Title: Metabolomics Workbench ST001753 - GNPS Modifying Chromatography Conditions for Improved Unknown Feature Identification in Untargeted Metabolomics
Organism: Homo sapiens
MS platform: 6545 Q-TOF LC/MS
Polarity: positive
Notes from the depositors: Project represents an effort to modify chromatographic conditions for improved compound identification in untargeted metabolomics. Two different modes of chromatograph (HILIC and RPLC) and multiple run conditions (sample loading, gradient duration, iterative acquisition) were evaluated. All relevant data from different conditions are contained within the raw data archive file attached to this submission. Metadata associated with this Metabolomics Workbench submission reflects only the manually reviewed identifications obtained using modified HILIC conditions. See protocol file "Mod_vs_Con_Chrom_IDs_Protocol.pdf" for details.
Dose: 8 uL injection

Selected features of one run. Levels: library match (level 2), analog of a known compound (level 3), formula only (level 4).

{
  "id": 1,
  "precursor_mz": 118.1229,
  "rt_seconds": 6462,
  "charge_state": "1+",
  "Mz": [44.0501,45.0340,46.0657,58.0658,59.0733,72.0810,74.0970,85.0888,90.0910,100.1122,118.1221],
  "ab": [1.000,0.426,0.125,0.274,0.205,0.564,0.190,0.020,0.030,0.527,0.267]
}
Neutral formula C6H15NO ([M+H]+); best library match N,N-Diethylethanolamine, SMILES CCN(CC)CCO. Class: Organic nitrogen compounds / Organonitrogen compounds.
Fragment ions: m/z 118.1221 C6H16NO+ (precursor); m/z 100.1122 C6H14N+; m/z 74.0970 C4H12N+; m/z 72.0810 C4H10N+; m/z 58.0658 C3H8N+; m/z 46.0657 C2H8N+; m/z 45.0340 C2H5O+; m/z 44.0501 C2H6N+

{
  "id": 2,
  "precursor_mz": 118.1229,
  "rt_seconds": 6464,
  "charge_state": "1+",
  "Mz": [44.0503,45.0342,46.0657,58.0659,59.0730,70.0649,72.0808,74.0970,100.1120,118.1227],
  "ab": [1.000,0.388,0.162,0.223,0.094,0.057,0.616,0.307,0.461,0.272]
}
Putatively N,N-Diethylethanolamine (C6H15NO, [M+H]+): CCN(CC)CCO. (Organic nitrogen compounds > Organonitrogen compounds).
Fragment ions: m/z 118.1227 C6H16NO+ (precursor); m/z 100.1120 C6H14N+; m/z 74.0970 C4H12N+; m/z 72.0808 C4H10N+; m/z 70.0649 C4H8N+; m/z 58.0659 C3H8N+; m/z 46.0657 C2H8N+; m/z 45.0342 C2H5O+; m/z 44.0503 C2H6N+

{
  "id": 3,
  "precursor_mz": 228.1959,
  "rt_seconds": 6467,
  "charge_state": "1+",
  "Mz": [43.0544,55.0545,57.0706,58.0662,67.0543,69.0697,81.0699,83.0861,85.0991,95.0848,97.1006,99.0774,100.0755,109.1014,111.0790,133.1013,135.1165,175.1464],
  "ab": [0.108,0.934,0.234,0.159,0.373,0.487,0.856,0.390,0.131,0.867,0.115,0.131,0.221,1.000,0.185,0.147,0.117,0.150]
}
Composition C13H26NO2+; not identified further. Estimated probability 1.00.
Fragment ions: m/z 135.1165 C10H15+; m/z 133.1013 C10H13+; m/z 109.1014 C8H13+; m/z 100.0755 C5H10NO+; m/z 97.1006 C7H13+; m/z 95.0848 C7H11+; m/z 83.0861 C6H11+; m/z 81.0699 C6H9+; m/z 69.0697 C5H9+; m/z 67.0543 C5H7+; m/z 57.0706 C4H9+; m/z 55.0545 C4H7+; m/z 43.0544 C3H7+

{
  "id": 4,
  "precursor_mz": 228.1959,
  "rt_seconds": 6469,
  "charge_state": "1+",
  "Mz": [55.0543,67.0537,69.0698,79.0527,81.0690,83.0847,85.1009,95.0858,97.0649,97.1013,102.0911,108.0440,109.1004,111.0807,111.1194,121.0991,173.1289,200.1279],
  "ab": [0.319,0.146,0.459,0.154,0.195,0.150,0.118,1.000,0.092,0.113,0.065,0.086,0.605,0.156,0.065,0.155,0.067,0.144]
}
Composition C13H26NO2+; not identified further. Estimated probability 1.00.
Fragment ions: m/z 111.0807 C7H11O+; m/z 109.1004 C8H13+; m/z 102.0911 C5H12NO+; m/z 97.1013 C7H13+; m/z 97.0649 C6H9O+; m/z 95.0858 C7H11+; m/z 85.1009 C6H13+; m/z 83.0847 C6H11+; m/z 81.0690 C6H9+; m/z 69.0698 C5H9+; m/z 67.0537 C5H7+; m/z 55.0543 C4H7+

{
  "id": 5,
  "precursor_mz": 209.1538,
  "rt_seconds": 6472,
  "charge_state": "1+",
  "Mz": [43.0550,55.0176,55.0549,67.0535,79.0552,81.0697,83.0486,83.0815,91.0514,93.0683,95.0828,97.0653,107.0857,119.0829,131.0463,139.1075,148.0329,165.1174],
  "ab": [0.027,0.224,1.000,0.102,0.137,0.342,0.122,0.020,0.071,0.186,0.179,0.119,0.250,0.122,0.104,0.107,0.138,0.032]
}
Composition C13H21O2+; not identified further. Estimated probability 1.00.
Fragment ions: m/z 107.0857 C8H11+; m/z 97.0653 C6H9O+; m/z 83.0486 C5H7O+; m/z 81.0697 C6H9+; m/z 67.0535 C5H7+; m/z 55.0549 C4H7+; m/z 55.0176 C3H3O+

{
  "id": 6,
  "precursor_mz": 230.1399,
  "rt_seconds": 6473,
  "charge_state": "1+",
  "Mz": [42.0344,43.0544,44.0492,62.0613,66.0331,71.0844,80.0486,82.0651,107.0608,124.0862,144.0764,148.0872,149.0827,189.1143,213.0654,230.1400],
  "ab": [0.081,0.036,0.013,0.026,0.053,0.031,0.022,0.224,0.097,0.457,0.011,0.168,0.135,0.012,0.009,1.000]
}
Composition C12H16N5+; not identified further. Likely class: Diazines. Estimated probability 0.94.
Fragment ions: m/z 230.1400 C12H16N5+ (precursor); m/z 149.0827 C7H9N4+; m/z 148.0872 C8H10N3+; m/z 124.0862 C6H10N3+; m/z 107.0608 C6H7N2+; m/z 82.0651 C5H8N+; m/z 80.0486 C5H6N+; m/z 71.0844 C5H11+; m/z 66.0331 C4H4N+; m/z 43.0544 C3H7+; m/z 42.0344 C2H4N+

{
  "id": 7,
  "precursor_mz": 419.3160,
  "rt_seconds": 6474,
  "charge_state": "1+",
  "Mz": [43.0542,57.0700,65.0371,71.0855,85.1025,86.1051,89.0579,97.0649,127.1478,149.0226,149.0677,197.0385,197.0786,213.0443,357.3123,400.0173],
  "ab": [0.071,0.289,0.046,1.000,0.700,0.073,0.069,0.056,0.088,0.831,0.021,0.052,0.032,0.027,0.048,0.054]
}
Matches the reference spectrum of Bis(3,5,5-trimethylhexyl) phthalate. Formula C26H42O4, ion [M+H]+, structure CC(CCOC(=O)c1ccccc1C(=O)OCCC(C)CC(C)(C)C)CC(C)(C)C. Isomers are not excluded.
Fragment ions: m/z 149.0226 C8H5O3+; m/z 127.1478 C9H19+; m/z 71.0855 C5H11+; m/z 57.0700 C4H9+; m/z 43.0542 C3H7+

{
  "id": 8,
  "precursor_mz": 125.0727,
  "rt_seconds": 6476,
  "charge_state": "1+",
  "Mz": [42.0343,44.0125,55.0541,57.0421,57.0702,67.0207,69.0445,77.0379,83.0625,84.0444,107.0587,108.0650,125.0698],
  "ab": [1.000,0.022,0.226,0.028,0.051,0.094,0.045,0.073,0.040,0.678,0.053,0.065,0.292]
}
Composition C6H9N2O+; not identified further. Estimated probability 0.91.
Fragment ions: m/z 125.0698 C6H9N2O+ (precursor); m/z 84.0444 C4H6NO+; m/z 69.0445 C3H5N2+; m/z 57.0702 C4H9+; m/z 55.0541 C4H7+; m/z 42.0343 C2H4N+

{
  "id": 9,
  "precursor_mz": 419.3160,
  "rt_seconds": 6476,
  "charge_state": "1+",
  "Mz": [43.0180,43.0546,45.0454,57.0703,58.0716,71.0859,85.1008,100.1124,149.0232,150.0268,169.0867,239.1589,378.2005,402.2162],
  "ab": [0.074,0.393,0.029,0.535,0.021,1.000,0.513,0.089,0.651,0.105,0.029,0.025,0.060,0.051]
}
[M+H]+ of Bis(3,5,5-trimethylhexyl) phthalate (C26H42O4); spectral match. CC(CCOC(=O)c1ccccc1C(=O)OCCC(C)CC(C)(C)C)CC(C)(C)C A positional isomer or stereoisomer could give the same spectrum.
Fragment ions: m/z 149.0232 C8H5O3+; m/z 85.1008 C6H13+; m/z 71.0859 C5H11+; m/z 57.0703 C4H9+; m/z 43.0546 C3H7+

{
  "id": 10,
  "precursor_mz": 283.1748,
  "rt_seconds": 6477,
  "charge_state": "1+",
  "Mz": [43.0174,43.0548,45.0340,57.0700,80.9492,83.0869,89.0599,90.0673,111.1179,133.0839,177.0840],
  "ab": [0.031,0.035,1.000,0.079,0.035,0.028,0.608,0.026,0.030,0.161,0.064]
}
[M+H]+ of C12H26O7: Hexaethylene glycol, OCCOCCOCCOCCOCCOCCO, or an isomer much like it. Likely class: Organooxygen compounds. Estimated probability 0.94.
Structure candidates for C12H26O7 [M+H]+, most likely first: Hexaethylene glycol, OCCOCCOCCOCCOCCOCCO 0.47; not listed 0.53
Fragment ions: m/z 89.0599 C4H9O2+; m/z 57.0700 C4H9+; m/z 45.0340 C2H5O+

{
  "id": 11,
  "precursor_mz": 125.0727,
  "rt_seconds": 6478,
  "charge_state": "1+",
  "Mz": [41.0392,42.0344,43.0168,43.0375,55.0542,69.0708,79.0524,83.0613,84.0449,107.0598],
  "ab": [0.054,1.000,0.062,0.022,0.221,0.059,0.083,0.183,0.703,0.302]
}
Composition C6H9N2O+; not identified further. Estimated probability 0.91.
Fragment ions: m/z 107.0598 C6H7N2+; m/z 84.0449 C4H6NO+; m/z 55.0542 C4H7+; m/z 43.0168 C2H3O+; m/z 42.0344 C2H4N+; m/z 41.0392 C3H5+

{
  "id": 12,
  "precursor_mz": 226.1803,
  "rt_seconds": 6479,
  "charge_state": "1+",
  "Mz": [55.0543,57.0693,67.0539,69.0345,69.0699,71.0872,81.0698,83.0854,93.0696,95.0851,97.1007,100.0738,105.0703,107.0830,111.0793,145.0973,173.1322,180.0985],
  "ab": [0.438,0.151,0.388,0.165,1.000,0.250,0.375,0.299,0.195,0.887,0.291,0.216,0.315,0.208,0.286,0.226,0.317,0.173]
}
Composition C13H24NO2+; not identified further. Estimated probability 0.99.
Fragment ions: m/z 173.1322 C13H17+; m/z 111.0793 C7H11O+; m/z 105.0703 C8H9+; m/z 97.1007 C7H13+; m/z 95.0851 C7H11+; m/z 93.0696 C7H9+; m/z 83.0854 C6H11+; m/z 81.0698 C6H9+; m/z 69.0699 C5H9+; m/z 67.0539 C5H7+; m/z 57.0693 C4H9+; m/z 55.0543 C4H7+

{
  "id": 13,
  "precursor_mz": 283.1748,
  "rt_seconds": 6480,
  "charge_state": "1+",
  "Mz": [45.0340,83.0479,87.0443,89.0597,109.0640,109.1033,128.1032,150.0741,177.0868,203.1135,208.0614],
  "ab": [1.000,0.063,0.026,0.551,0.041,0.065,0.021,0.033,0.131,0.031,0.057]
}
[M+H]+ of C12H26O7: Hexaethylene glycol, OCCOCCOCCOCCOCCOCCO, or an isomer much like it. Likely class: Organooxygen compounds. Estimated probability 0.93.
Structure candidates for C12H26O7 [M+H]+, most likely first: Hexaethylene glycol, OCCOCCOCCOCCOCCOCCO 0.47; not listed 0.53
Fragment ions: m/z 109.0640 C7H9O+; m/z 89.0597 C4H9O2+; m/z 45.0340 C2H5O+

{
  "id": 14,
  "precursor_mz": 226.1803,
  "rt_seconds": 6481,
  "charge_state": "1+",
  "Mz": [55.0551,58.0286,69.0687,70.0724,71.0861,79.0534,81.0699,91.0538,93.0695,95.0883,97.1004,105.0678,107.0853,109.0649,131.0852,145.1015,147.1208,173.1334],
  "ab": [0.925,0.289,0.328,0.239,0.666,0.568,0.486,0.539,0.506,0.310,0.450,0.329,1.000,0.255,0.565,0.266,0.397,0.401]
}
Composition C13H24NO2+; not identified further. Estimated probability 0.96.
Fragment ions: m/z 145.1015 C11H13+; m/z 131.0852 C10H11+; m/z 109.0649 C7H9O+; m/z 107.0853 C8H11+; m/z 97.1004 C7H13+; m/z 93.0695 C7H9+; m/z 91.0538 C7H7+; m/z 81.0699 C6H9+; m/z 79.0534 C6H7+; m/z 71.0861 C5H11+; m/z 55.0551 C4H7+

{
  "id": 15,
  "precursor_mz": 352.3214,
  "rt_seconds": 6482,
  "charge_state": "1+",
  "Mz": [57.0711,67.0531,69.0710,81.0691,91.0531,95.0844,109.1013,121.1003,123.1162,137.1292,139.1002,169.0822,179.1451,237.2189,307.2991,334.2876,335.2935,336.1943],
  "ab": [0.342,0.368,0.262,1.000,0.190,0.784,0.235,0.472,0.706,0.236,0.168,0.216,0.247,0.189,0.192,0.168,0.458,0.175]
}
Composition C22H42NO2+; not identified further. Estimated probability 0.93.
Fragment ions: m/z 335.2935 C22H39O2+; m/z 334.2876 C22H38O2+•; m/z 307.2991 C21H39O+; m/z 123.1162 C9H15+; m/z 121.1003 C9H13+; m/z 109.1013 C8H13+; m/z 95.0844 C7H11+; m/z 81.0691 C6H9+; m/z 67.0531 C5H7+

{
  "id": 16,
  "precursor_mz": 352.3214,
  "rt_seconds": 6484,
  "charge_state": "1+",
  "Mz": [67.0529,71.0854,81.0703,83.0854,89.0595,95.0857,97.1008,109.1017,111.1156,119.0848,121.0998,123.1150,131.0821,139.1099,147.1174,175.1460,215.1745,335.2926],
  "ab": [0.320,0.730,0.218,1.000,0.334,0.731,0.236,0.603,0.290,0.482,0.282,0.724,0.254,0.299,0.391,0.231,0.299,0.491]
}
Composition C22H42NO2+; not identified further. Estimated probability 0.99.
Fragment ions: m/z 335.2926 C22H39O2+; m/z 147.1174 C11H15+; m/z 119.0848 C9H11+; m/z 109.1017 C8H13+; m/z 97.1008 C7H13+; m/z 95.0857 C7H11+; m/z 83.0854 C6H11+; m/z 81.0703 C6H9+; m/z 71.0854 C5H11+

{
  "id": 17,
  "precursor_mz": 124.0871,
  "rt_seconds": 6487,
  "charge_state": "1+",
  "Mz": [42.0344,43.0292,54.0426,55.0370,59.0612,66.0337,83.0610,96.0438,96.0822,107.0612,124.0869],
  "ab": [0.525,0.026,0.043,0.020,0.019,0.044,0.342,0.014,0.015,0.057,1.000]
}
Composition C6H10N3+; not identified further. Estimated probability 1.00.
Fragment ions: m/z 124.0869 C6H10N3+ (precursor); m/z 83.0610 C4H7N2+; m/z 66.0337 C4H4N+; m/z 42.0344 C2H4N+

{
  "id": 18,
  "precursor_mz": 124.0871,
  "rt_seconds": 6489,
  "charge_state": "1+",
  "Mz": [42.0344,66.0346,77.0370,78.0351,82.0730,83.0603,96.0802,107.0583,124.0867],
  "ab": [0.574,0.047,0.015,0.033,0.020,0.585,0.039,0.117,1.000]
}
Composition C6H10N3+; not identified further. Estimated probability 1.00.
Fragment ions: m/z 124.0867 C6H10N3+ (precursor); m/z 83.0603 C4H7N2+; m/z 66.0346 C4H4N+; m/z 42.0344 C2H4N+

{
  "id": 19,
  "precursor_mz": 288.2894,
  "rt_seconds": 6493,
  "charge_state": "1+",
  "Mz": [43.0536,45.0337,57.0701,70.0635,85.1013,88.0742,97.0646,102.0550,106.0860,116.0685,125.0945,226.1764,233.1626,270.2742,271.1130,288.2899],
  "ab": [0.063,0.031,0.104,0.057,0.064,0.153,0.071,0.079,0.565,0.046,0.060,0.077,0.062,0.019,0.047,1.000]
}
Composition C17H38NO2+; not identified further. Estimated probability 1.00.
Fragment ions: m/z 288.2899 C17H38NO2+ (precursor); m/z 97.0646 C6H9O+; m/z 85.1013 C6H13+; m/z 57.0701 C4H9+; m/z 45.0337 C2H5O+; m/z 43.0536 C3H7+

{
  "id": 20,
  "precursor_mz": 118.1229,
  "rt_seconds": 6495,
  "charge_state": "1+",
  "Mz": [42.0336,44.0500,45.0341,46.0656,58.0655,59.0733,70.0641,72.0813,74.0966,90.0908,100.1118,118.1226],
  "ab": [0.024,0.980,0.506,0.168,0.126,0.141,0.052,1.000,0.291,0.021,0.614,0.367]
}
C6H15NO, seen as [M+H]+. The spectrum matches N,N-Diethylethanolamine, CCN(CC)CCO (MSI level 2). (Organic nitrogen compounds > Organonitrogen compounds).
Fragment ions: m/z 118.1226 C6H16NO+ (precursor); m/z 100.1118 C6H14N+; m/z 74.0966 C4H12N+; m/z 72.0813 C4H10N+; m/z 70.0641 C4H8N+; m/z 58.0655 C3H8N+; m/z 46.0656 C2H8N+; m/z 45.0341 C2H5O+; m/z 44.0500 C2H6N+

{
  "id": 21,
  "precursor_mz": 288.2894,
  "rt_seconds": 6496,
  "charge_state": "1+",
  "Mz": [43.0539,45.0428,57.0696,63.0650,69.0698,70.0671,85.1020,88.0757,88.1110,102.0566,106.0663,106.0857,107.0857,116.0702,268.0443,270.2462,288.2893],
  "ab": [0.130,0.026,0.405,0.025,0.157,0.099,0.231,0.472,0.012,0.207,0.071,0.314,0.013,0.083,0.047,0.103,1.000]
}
Composition C17H38NO2+; not identified further. Estimated probability 1.00.
Fragment ions: m/z 288.2893 C17H38NO2+ (precursor); m/z 85.1020 C6H13+; m/z 69.0698 C5H9+; m/z 57.0696 C4H9+; m/z 43.0539 C3H7+

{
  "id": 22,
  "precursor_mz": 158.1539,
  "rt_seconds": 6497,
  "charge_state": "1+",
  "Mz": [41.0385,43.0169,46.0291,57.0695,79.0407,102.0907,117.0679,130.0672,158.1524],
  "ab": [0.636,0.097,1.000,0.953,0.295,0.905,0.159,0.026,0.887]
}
Ion C9H20NO+, likely [M+H]+ of C9H19NO; structure open. Likely class: Carboxylic acids and derivatives. Estimated probability 0.98.
Fragment ions: m/z 158.1524 C9H20NO+ (precursor); m/z 102.0907 C5H12NO+; m/z 57.0695 C4H9+; m/z 46.0291 CH4NO+; m/z 43.0169 C2H3O+; m/z 41.0385 C3H5+

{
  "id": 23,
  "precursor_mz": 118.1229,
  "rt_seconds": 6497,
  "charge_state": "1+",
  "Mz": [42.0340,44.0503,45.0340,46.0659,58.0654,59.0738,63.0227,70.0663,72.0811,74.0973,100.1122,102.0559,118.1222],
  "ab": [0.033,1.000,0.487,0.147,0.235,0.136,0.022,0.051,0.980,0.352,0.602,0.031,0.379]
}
C6H15NO, seen as [M+H]+. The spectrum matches N,N-Diethylethanolamine, CCN(CC)CCO (MSI level 2). Compound class: Organic nitrogen compounds / Organonitrogen compounds.
Fragment ions: m/z 118.1222 C6H16NO+ (precursor); m/z 100.1122 C6H14N+; m/z 74.0973 C4H12N+; m/z 72.0811 C4H10N+; m/z 58.0654 C3H8N+; m/z 46.0659 C2H8N+; m/z 45.0340 C2H5O+; m/z 44.0503 C2H6N+

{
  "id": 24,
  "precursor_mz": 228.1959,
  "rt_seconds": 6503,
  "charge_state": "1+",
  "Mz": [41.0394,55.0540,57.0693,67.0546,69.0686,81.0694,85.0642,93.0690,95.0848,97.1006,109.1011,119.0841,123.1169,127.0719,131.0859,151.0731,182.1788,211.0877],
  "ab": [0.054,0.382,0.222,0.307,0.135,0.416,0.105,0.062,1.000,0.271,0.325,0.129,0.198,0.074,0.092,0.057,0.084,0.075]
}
Composition C13H26NO2+; not identified further. Estimated probability 0.98.
Fragment ions: m/z 123.1169 C9H15+; m/z 109.1011 C8H13+; m/z 97.1006 C7H13+; m/z 95.0848 C7H11+; m/z 93.0690 C7H9+; m/z 85.0642 C5H9O+; m/z 81.0694 C6H9+; m/z 67.0546 C5H7+; m/z 57.0693 C4H9+; m/z 55.0540 C4H7+; m/z 41.0394 C3H5+

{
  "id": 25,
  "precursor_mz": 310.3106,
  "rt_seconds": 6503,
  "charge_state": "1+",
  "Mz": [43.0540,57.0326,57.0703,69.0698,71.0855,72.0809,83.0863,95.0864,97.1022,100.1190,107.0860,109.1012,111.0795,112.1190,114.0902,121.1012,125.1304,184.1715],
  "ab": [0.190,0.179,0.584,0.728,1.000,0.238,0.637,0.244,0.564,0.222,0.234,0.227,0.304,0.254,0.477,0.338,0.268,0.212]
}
Composition C20H40NO+; not identified further. Estimated probability 0.98.
Fragment ions: m/z 121.1012 C9H13+; m/z 114.0902 C6H12NO+; m/z 111.0795 C7H11O+; m/z 109.1012 C8H13+; m/z 107.0860 C8H11+; m/z 95.0864 C7H11+; m/z 83.0863 C6H11+; m/z 72.0809 C4H10N+; m/z 71.0855 C5H11+; m/z 69.0698 C5H9+; m/z 57.0703 C4H9+; m/z 57.0326 C3H5O+; m/z 43.0540 C3H7+

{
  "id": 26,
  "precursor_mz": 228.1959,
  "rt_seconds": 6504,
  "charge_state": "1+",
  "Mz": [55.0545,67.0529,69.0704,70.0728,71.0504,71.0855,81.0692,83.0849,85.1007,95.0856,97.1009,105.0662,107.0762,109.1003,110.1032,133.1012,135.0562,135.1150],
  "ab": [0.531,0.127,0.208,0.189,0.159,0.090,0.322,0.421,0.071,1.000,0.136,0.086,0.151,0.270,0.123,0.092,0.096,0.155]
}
Composition C13H26NO2+; not identified further. Estimated probability 1.00.
Fragment ions: m/z 133.1012 C10H13+; m/z 109.1003 C8H13+; m/z 97.1009 C7H13+; m/z 95.0856 C7H11+; m/z 85.1007 C6H13+; m/z 83.0849 C6H11+; m/z 81.0692 C6H9+; m/z 71.0855 C5H11+; m/z 69.0704 C5H9+; m/z 55.0545 C4H7+

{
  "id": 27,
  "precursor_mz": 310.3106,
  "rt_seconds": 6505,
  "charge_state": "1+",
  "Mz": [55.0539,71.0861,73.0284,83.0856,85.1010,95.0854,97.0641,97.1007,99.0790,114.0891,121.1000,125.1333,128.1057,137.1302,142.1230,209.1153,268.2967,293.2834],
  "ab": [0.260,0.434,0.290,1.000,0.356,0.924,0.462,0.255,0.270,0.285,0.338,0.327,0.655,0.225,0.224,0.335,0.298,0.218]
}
Composition C20H40NO+; not identified further. Estimated probability 0.97.
Fragment ions: m/z 293.2834 C20H37O+; m/z 142.1230 C8H16NO+; m/z 125.1333 C9H17+; m/z 97.1007 C7H13+; m/z 97.0641 C6H9O+; m/z 95.0854 C7H11+; m/z 85.1010 C6H13+; m/z 83.0856 C6H11+; m/z 71.0861 C5H11+; m/z 55.0539 C4H7+

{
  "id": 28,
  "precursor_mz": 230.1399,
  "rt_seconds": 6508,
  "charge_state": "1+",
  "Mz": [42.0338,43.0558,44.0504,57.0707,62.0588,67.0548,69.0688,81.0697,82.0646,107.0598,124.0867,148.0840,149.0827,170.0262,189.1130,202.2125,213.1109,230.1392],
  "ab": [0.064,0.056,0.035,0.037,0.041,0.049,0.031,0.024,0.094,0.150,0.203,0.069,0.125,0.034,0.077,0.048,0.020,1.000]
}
Composition C12H16N5+; not identified further. Likely class: Diazines. Estimated probability 0.94.
Fragment ions: m/z 230.1392 C12H16N5+ (precursor); m/z 189.1130 C10H13N4+; m/z 149.0827 C7H9N4+; m/z 124.0867 C6H10N3+; m/z 107.0598 C6H7N2+; m/z 82.0646 C5H8N+; m/z 81.0697 C6H9+; m/z 67.0548 C5H7+; m/z 57.0707 C4H9+; m/z 44.0504 C2H6N+; m/z 42.0338 C2H4N+

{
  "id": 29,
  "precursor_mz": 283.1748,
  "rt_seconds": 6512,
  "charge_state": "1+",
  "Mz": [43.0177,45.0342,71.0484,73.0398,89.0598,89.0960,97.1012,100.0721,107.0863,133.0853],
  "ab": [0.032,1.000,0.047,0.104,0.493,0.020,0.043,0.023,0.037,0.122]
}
[M+H]+ of C12H26O7: Hexaethylene glycol, OCCOCCOCCOCCOCCOCCO, or an isomer much like it. Likely class: Organooxygen compounds. Estimated probability 0.93.
Structure candidates for C12H26O7 [M+H]+, most likely first: Hexaethylene glycol, OCCOCCOCCOCCOCCOCCO 0.47; not listed 0.53
Fragment ions: m/z 133.0853 C6H13O3+; m/z 97.1012 C7H13+; m/z 89.0598 C4H9O2+; m/z 71.0484 C4H7O+; m/z 45.0342 C2H5O+
